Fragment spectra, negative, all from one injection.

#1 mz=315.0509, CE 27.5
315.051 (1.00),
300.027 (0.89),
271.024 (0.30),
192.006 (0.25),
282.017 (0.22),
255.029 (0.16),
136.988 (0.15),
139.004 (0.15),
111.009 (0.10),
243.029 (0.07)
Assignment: Tentative: 3-O-methylquercetin (C16H12O7, [M-H]-), COc1c(-c2ccc(O)c(O)c2)oc2cc(O)cc(O)c2c1=O, or a close isomer. Compound class: Flavonoids. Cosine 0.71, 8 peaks.
Peak formulas, by exact mass: 300.027 = C15H8O7-•; 315.051 = C16H11O7- (precursor)

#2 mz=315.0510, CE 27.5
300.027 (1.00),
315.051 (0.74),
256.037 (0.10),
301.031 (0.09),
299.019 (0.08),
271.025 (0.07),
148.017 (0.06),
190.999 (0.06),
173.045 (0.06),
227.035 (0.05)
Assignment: Ion C16H11O7-, likely [M-H]- of C16H12O7; structure open. Confidence 1.00.
Peak formulas, by exact mass: 227.035 = C13H7O4- (loss of C3H4O3); 300.027 = C15H8O7-•; 315.051 = C16H11O7- (precursor)

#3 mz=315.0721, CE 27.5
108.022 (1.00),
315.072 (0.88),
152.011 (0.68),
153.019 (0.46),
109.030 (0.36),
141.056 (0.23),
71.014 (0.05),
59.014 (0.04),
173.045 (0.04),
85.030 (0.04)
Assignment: Ion C13H15O9-, likely [M-H]- of C13H16O9; structure open. Class: Organooxygen compounds. Confidence 0.97.
Peak formulas, by exact mass: 59.014 = C2H3O2-; 71.014 = C3H3O2-; 108.022 = C6H4O2-•; 109.030 = C6H5O2-; 141.056 = C7H9O3-; 152.011 = C7H4O4-•; 153.019 = C7H5O4-; 173.045 = C7H9O5-; 315.072 = C13H15O9- (precursor)
Structure candidates for C13H16O9 [M-H]-, most likely first: gentisic acid 5-O-beta-glucoside, O=C(O)c1cc(OC2OC(CO)C(O)C(O)C2O)ccc1O (0.15); Protocatechuic acid 4-O-beta-glucoside, O=C(O)c1ccc(OC2OC(CO)C(O)C(O)C2O)c(O)c1 (0.04); 2,3-dihydroxybenzoic acid 3-O-glucoside, O=C(O)c1cccc(OC2OC(CO)C(O)C(O)C2O)c1O (0.03); 2,5-dihydroxybenzoic acid 2-O-glucoside, O=C(O)c1cc(O)ccc1OC1OC(CO)C(O)C(O)C1O (0.03); other (0.75)

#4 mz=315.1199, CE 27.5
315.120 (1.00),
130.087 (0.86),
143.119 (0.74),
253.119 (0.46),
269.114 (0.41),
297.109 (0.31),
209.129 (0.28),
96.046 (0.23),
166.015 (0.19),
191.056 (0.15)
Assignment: The ion is C13H19N2O7-. Class: Carboxylic acids and derivatives. Confidence 1.00.
Peak formulas, by exact mass: 96.046 = C5H6NO-; 130.087 = C6H12NO2-; 143.119 = C7H15N2O-; 166.015 = C7H4NO4-; 191.056 = C7H11O6-; 209.129 = C11H17N2O2-; 253.119 = C12H17N2O4- (loss of CH2O3); 269.114 = C12H17N2O5- (loss of CH2O2); 297.109 = C13H17N2O6- (loss of H2O); 315.120 = C13H19N2O7- (precursor)

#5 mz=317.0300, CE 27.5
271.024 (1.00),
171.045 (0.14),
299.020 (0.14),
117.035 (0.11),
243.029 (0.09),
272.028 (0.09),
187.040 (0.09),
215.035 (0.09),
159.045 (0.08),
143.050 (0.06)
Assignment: The ion is C15H9O8-. Confidence 0.99.
Peak formulas, by exact mass: 117.035 = C8H5O-; 171.045 = C11H7O2-; 187.040 = C11H7O3-; 215.035 = C12H7O4-

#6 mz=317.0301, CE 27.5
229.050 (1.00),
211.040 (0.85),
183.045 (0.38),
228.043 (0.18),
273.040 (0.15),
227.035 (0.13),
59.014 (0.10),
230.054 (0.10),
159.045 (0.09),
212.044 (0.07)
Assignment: The ion is C15H9O8-. Confidence 0.99.
Peak formulas, by exact mass: 183.045 = C12H7O2-; 211.040 = C13H7O3-; 227.035 = C13H7O4- (loss of C2H2O4); 228.043 = C13H8O4-•; 229.050 = C13H9O4- (loss of C2O4); 273.040 = C14H9O6- (loss of CO2)

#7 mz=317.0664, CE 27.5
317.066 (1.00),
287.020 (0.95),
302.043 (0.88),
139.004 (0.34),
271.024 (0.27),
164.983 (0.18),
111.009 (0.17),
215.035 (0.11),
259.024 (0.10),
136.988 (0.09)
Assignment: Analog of Ganhuangenin (COc1c(O)ccc(O)c1-c1cc(=O)c2c(O)cc(O)c(OC)c2o1); mass difference -27.9949, -CO. Ion C16H13O7-, neutral C16H14O7. The formula is firmer than the structure.
Peak formulas, by exact mass: 111.009 = C5H3O3-; 215.035 = C12H7O4-; 302.043 = C15H10O7-•; 317.066 = C16H13O7- (precursor)

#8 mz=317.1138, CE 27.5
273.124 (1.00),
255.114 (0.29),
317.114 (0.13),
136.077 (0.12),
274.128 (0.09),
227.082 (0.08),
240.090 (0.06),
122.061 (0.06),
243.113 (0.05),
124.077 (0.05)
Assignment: Ion C16H17N2O5-, likely [M-H]- of C16H18N2O5; structure open. Confidence 0.96.
Peak formulas, by exact mass: 122.061 = C7H8NO-; 124.077 = C7H10NO-; 136.077 = C8H10NO-; 227.082 = C13H11N2O2- (loss of C3H6O3); 243.113 = C14H15N2O2- (loss of C2H2O3); 255.114 = C15H15N2O2- (loss of CH2O3); 273.124 = C15H17N2O3- (loss of CO2); 317.114 = C16H17N2O5- (precursor)

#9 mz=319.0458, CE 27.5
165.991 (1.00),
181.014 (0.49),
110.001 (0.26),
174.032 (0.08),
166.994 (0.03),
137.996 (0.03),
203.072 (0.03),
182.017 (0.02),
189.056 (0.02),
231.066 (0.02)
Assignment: Ion formula probably C15H11O8-. Confidence 0.79.
Peak formulas, by exact mass: 181.014 = C8H5O5-

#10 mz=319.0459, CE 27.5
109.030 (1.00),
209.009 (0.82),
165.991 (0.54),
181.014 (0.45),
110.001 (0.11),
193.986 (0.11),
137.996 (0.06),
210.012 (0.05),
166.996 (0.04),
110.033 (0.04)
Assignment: The ion is C15H11O8-. Confidence 0.99.
Peak formulas, by exact mass: 109.030 = C6H5O2-; 181.014 = C8H5O5-; 209.009 = C9H5O6-

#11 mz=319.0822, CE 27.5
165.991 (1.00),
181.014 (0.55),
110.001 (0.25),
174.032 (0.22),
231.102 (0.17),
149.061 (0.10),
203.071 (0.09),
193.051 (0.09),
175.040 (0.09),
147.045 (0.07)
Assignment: Ion C16H15O7-, likely [M-H]- of C16H16O7; structure open. Confidence 0.93.
Peak formulas, by exact mass: 147.045 = C9H7O2-; 149.061 = C9H9O2-; 174.032 = C10H6O3-•; 175.040 = C10H7O3-; 181.014 = C8H5O5-; 193.051 = C10H9O4-; 203.071 = C12H11O3-

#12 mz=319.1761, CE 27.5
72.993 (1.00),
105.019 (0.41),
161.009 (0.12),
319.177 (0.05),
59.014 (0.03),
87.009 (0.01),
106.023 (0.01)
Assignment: The ion is C15H27O7-. Confidence 0.92.
Peak formulas, by exact mass: 72.993 = C2HO3-; 105.019 = C3H5O4-; 161.009 = C5H5O6-; 319.177 = C15H27O7- (precursor)

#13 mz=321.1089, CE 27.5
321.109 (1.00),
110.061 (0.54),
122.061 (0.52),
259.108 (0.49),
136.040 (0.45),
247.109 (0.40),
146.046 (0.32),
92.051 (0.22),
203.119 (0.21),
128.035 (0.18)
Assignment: Ion C15H17N2O6-, likely [M-H]- of C15H18N2O6; structure open. Confidence 0.95.
Peak formulas, by exact mass: 92.051 = C6H6N-; 110.061 = C6H8NO-; 122.061 = C7H8NO-; 128.035 = C5H6NO3-; 136.040 = C7H6NO2-; 146.046 = C5H8NO4-; 203.119 = C12H15N2O-; 247.109 = C13H15N2O3- (loss of C2H2O3); 259.108 = C14H15N2O3- (loss of CH2O3); 321.109 = C15H17N2O6- (precursor)

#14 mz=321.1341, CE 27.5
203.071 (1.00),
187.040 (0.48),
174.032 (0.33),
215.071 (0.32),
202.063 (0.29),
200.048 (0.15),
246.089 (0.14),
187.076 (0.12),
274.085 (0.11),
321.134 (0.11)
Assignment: The ion is C17H21O6-. Confidence 1.00.
Peak formulas, by exact mass: 174.032 = C10H6O3-•; 187.040 = C11H7O3-; 187.076 = C12H11O2-; 200.048 = C12H8O3-•; 202.063 = C12H10O3-•; 203.071 = C12H11O3-; 215.071 = C13H11O3-; 246.089 = C14H14O4-•; 274.085 = C15H14O5-•; 321.134 = C17H21O6- (precursor)

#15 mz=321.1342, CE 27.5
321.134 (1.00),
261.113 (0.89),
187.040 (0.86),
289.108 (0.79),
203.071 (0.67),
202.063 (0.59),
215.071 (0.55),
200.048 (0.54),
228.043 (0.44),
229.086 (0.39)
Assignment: The ion is C17H21O6-. Confidence 1.00.
Peak formulas, by exact mass: 187.040 = C11H7O3-; 200.048 = C12H8O3-•; 202.063 = C12H10O3-•; 203.071 = C12H11O3-; 215.071 = C13H11O3-; 261.113 = C15H17O4- (loss of C2H4O2); 289.108 = C16H17O5- (loss of CH4O); 321.134 = C17H21O6- (precursor)

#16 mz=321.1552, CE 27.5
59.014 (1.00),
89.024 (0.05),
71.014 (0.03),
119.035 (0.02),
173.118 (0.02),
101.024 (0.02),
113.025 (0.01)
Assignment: Ion C14H25O8-, likely [M-H]- of C14H26O8; structure open. Confidence 0.72.
Peak formulas, by exact mass: 59.014 = C2H3O2-; 89.024 = C3H5O3-

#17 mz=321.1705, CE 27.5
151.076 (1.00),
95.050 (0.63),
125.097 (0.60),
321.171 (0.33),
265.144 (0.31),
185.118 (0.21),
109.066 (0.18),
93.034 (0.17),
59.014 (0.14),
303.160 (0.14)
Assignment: Ion C18H25O5-, likely [M-H]- of C18H26O5; structure open. Confidence 0.99.
Peak formulas, by exact mass: 59.014 = C2H3O2-; 93.034 = C6H5O-; 95.050 = C6H7O-; 109.066 = C7H9O-; 125.097 = C8H13O-; 151.076 = C9H11O2-; 185.118 = C10H17O3-; 265.144 = C15H21O4- (loss of C3H4O); 303.160 = C18H23O4- (loss of H2O); 321.171 = C18H25O5- (precursor)

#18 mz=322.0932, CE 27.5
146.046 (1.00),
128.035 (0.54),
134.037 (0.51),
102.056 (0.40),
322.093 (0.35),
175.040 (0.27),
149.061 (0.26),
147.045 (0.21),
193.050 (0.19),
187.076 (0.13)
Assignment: The ion is C15H16NO7-. Class: Carboxylic acids and derivatives. Confidence 1.00.
Peak formulas, by exact mass: 102.056 = C4H8NO2-; 128.035 = C5H6NO3-; 134.037 = C8H6O2-•; 146.046 = C5H8NO4-; 147.045 = C9H7O2-; 149.061 = C9H9O2-; 175.040 = C10H7O3-; 187.076 = C12H11O2-; 193.050 = C10H9O4-; 322.093 = C15H16NO7- (precursor)

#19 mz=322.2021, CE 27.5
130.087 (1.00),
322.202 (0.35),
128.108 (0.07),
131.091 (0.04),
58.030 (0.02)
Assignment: Ion C18H28NO4-, likely [M-H]- of C18H29NO4; structure open. Class: Carboxylic acids and derivatives. Confidence 0.98.
Peak formulas, by exact mass: 128.108 = C7H14NO-; 130.087 = C6H12NO2-; 322.202 = C18H28NO4- (precursor)
Structure candidates for C18H29NO4 [M-H]-, most likely first: JA-L-Ile, CCC=CCC1C(=O)CCC1CC(=O)NC(C(=O)O)C(C)CC (0.30); CCC=CCC1C(=O)CCC1CC(=O)NC(CC(C)C)C(=O)O (0.13); other (0.57)

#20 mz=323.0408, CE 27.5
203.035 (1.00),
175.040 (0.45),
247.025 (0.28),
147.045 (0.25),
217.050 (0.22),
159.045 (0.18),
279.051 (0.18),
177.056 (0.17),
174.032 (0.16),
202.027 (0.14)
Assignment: Ion C14H11O9-, likely [M-H]- of C14H12O9; structure open. Confidence 0.98.
Peak formulas, by exact mass: 147.045 = C9H7O2-; 159.045 = C10H7O2-; 174.032 = C10H6O3-•; 175.040 = C10H7O3-; 177.056 = C10H9O3-; 202.027 = C11H6O4-•; 203.035 = C11H7O4-; 217.050 = C12H9O4-; 247.025 = C12H7O6- (loss of C2H4O3); 279.051 = C13H11O7- (loss of CO2)

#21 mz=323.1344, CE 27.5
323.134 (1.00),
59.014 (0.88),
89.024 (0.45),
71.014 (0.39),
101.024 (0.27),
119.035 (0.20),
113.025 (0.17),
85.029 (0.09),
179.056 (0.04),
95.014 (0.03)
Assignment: The ion is C13H23O9-. Confidence 1.00.
Peak formulas, by exact mass: 59.014 = C2H3O2-; 71.014 = C3H3O2-; 85.029 = C4H5O2-; 89.024 = C3H5O3-; 101.024 = C4H5O3-; 113.025 = C5H5O3-; 119.035 = C4H7O4-; 323.134 = C13H23O9- (precursor)

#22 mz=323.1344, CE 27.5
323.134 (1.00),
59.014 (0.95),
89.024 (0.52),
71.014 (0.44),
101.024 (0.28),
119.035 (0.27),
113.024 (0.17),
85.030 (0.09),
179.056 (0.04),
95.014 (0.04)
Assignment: The ion is C13H23O9-. Confidence 1.00.
Peak formulas, by exact mass: 59.014 = C2H3O2-; 71.014 = C3H3O2-; 85.030 = C4H5O2-; 89.024 = C3H5O3-; 101.024 = C4H5O3-; 113.024 = C5H5O3-; 119.035 = C4H7O4-; 179.056 = C6H11O6-; 323.134 = C13H23O9- (precursor)

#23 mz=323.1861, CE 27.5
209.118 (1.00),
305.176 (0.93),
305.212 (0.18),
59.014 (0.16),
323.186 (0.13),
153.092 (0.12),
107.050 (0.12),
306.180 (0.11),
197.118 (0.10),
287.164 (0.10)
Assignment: Ion C18H27O5-, likely [M-H]- of C18H28O5; structure open. Confidence 0.99.
Peak formulas, by exact mass: 59.014 = C2H3O2-; 107.050 = C7H7O-; 153.092 = C9H13O2-; 197.118 = C11H17O3-; 209.118 = C12H17O3-; 305.176 = C18H25O4- (loss of H2O); 323.186 = C18H27O5- (precursor)
Structure candidates for C18H28O5 [M-H]-, most likely first: CCC=CCC1(O)C(=O)C=CC1(O)CCCCCCCC(=O)O (in silico) (0.13); other (0.87)

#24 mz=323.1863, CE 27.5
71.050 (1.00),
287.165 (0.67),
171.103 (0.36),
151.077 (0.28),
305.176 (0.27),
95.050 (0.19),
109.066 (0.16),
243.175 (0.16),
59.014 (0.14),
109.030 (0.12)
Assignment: The ion is C18H27O5-. Class: Fatty Acyls. Confidence 1.00.
Peak formulas, by exact mass: 59.014 = C2H3O2-; 71.050 = C4H7O-; 95.050 = C6H7O-; 109.030 = C6H5O2-; 109.066 = C7H9O-; 151.077 = C9H11O2-; 171.103 = C9H15O3-; 287.165 = C18H23O3- (loss of 2 H2O); 305.176 = C18H25O4- (loss of H2O)

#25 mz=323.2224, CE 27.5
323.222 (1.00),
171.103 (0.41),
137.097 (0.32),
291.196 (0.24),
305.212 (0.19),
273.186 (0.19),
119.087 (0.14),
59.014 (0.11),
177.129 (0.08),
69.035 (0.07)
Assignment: Ion C19H31O4-, likely [M-H]- of C19H32O4; structure open. Class: Fatty Acyls. Confidence 0.98.
Peak formulas, by exact mass: 59.014 = C2H3O2-; 69.035 = C4H5O-; 119.087 = C9H11-; 137.097 = C9H13O-; 171.103 = C9H15O3-; 177.129 = C12H17O-; 273.186 = C18H25O2- (loss of CH6O2); 291.196 = C18H27O3- (loss of CH4O); 305.212 = C19H29O3- (loss of H2O); 323.222 = C19H31O4- (precursor)

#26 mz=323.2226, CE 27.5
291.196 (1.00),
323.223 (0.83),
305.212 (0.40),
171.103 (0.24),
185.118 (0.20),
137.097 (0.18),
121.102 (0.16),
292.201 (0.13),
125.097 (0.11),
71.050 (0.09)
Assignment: Ion C19H31O4-, likely [M-H]- of C19H32O4; structure open. Class: Fatty Acyls. Confidence 0.99.
Peak formulas, by exact mass: 71.050 = C4H7O-; 121.102 = C9H13-; 125.097 = C8H13O-; 137.097 = C9H13O-; 171.103 = C9H15O3-; 185.118 = C10H17O3-; 291.196 = C18H27O3- (loss of CH4O); 305.212 = C19H29O3- (loss of H2O); 323.223 = C19H31O4- (precursor)

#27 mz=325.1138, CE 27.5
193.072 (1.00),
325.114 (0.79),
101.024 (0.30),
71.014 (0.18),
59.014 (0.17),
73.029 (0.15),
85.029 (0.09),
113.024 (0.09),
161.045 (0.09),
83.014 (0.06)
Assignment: Ion C12H21O10-, likely [M-H]- of C12H22O10; structure open. Class: Organooxygen compounds. Confidence 0.97.
Peak formulas, by exact mass: 59.014 = C2H3O2-; 71.014 = C3H3O2-; 73.029 = C3H5O2-; 83.014 = C4H3O2-; 85.029 = C4H5O2-; 101.024 = C4H5O3-; 113.024 = C5H5O3-; 161.045 = C6H9O5-; 193.072 = C7H13O6-; 325.114 = C12H21O10- (precursor)

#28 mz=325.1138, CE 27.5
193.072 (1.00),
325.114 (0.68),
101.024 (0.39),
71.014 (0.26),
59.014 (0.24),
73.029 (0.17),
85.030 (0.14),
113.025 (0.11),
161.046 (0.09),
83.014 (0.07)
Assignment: Ion C12H21O10-, likely [M-H]- of C12H22O10; structure open. Class: Organooxygen compounds. Confidence 0.97.
Peak formulas, by exact mass: 59.014 = C2H3O2-; 71.014 = C3H3O2-; 73.029 = C3H5O2-; 83.014 = C4H3O2-; 85.030 = C4H5O2-; 101.024 = C4H5O3-; 113.025 = C5H5O3-; 161.046 = C6H9O5-; 193.072 = C7H13O6-; 325.114 = C12H21O10- (precursor)

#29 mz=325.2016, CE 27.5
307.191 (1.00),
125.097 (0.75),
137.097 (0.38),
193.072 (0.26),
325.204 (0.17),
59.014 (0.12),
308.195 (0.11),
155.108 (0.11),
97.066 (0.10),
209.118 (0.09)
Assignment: Ion C18H29O5-, likely [M-H]- of C18H30O5; structure open. Class: Fatty Acyls. Confidence 0.96.
Peak formulas, by exact mass: 59.014 = C2H3O2-; 97.066 = C6H9O-; 125.097 = C8H13O-; 137.097 = C9H13O-; 155.108 = C9H15O2-; 209.118 = C12H17O3-; 307.191 = C18H27O4- (loss of H2O); 325.204 = C18H29O5- (precursor)

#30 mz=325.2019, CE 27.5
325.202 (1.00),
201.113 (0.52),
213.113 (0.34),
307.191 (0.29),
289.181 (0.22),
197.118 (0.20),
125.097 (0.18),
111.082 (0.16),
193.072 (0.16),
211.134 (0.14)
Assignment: Ion C18H29O5-, likely [M-H]- of C18H30O5; structure open. Confidence 0.97.
Peak formulas, by exact mass: 111.082 = C7H11O-; 125.097 = C8H13O-; 197.118 = C11H17O3-; 201.113 = C10H17O4-; 211.134 = C12H19O3-; 213.113 = C11H17O4-; 289.181 = C18H25O3- (loss of 2 H2O); 307.191 = C18H27O4- (loss of H2O); 325.202 = C18H29O5- (precursor)

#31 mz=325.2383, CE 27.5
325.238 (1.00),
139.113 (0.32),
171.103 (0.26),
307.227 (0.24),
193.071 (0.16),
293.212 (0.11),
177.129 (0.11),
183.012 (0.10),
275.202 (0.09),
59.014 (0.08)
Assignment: Ion C19H33O4-, likely [M-H]- of C19H34O4; structure open. Class: Fatty Acyls. Confidence 0.96.
Peak formulas, by exact mass: 59.014 = C2H3O2-; 139.113 = C9H15O-; 171.103 = C9H15O3-; 177.129 = C12H17O-; 275.202 = C18H27O2- (loss of CH6O2); 293.212 = C18H29O3- (loss of CH4O); 307.227 = C19H31O3- (loss of H2O); 325.238 = C19H33O4- (precursor)

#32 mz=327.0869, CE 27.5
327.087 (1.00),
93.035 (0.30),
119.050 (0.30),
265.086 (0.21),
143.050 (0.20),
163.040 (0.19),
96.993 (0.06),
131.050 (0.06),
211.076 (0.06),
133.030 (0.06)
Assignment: The ion is C18H15O6-. Confidence 1.00.
Peak formulas, by exact mass: 93.035 = C6H5O-; 96.993 = C4HO3-; 119.050 = C8H7O-; 131.050 = C9H7O-; 133.030 = C8H5O2-; 143.050 = C10H7O-; 163.040 = C9H7O3-; 211.076 = C14H11O2-; 327.087 = C18H15O6- (precursor)

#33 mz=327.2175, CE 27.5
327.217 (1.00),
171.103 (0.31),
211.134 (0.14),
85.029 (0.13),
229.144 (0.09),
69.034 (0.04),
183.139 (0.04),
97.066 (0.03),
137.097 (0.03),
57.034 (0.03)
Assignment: C18H32O5, [M-H]-: FA 18:2;O3 or an isomer (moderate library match). Class: fatty acid.
Peak formulas, by exact mass: 57.034 = C3H5O-; 85.029 = C4H5O2-; 97.066 = C6H9O-; 171.103 = C9H15O3-; 183.139 = C11H19O2-; 211.134 = C12H19O3-; 229.144 = C12H21O4- (loss of C6H10O); 327.217 = C18H31O5- (precursor)

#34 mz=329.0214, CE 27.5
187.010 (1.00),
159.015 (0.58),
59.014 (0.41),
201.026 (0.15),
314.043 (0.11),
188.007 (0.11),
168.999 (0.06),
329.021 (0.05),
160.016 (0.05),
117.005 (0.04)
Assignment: Unassigned.

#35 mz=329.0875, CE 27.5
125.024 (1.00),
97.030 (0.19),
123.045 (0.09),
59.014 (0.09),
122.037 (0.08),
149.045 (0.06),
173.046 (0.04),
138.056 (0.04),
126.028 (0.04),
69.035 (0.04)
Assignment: Ion C14H17O9-, likely [M-H]- of C14H18O9; structure open. Class: Organooxygen compounds. Confidence 0.92.
Peak formulas, by exact mass: 59.014 = C2H3O2-; 97.030 = C5H5O2-; 123.045 = C7H7O2-; 125.024 = C6H5O3-; 149.045 = C5H9O5-; 173.046 = C7H9O5-

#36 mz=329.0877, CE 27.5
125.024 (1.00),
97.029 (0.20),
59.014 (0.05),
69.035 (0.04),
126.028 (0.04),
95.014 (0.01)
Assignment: Ion C14H17O9-, likely [M-H]- of C14H18O9; structure open. Class: Organooxygen compounds. Confidence 0.95.
Peak formulas, by exact mass: 59.014 = C2H3O2-; 69.035 = C4H5O-; 97.029 = C5H5O2-; 125.024 = C6H5O3-

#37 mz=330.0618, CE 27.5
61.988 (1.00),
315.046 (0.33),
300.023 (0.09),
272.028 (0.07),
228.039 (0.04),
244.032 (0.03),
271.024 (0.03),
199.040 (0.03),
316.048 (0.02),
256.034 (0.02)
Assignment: The ion is C16H12NO7-. Confidence 0.94.

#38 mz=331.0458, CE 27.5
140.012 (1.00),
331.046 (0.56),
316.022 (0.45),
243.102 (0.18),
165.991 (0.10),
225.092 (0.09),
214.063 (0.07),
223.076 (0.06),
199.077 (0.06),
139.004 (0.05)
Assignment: Ion C16H11O8-, likely [M-H]- of C16H12O8; structure open. Confidence 0.99.
Peak formulas, by exact mass: 140.012 = C6H4O4-•; 199.077 = C13H11O2-; 316.022 = C15H8O8-•; 331.046 = C16H11O8- (precursor)
Structure candidates for C16H12O8 [M-H]-, most likely first: COc1c(O)cc(O)c2c(=O)c(O)c(-c3c(O)cccc3O)oc12 (in silico) (0.05); COc1c(O)cc2oc(-c3c(O)cccc3O)c(O)c(=O)c2c1O (in silico) (0.05); COC1=CCC(c2oc3c(O)c(O)cc(O)c3c(=O)c2O)=CC1=O (0.03); other (0.87)
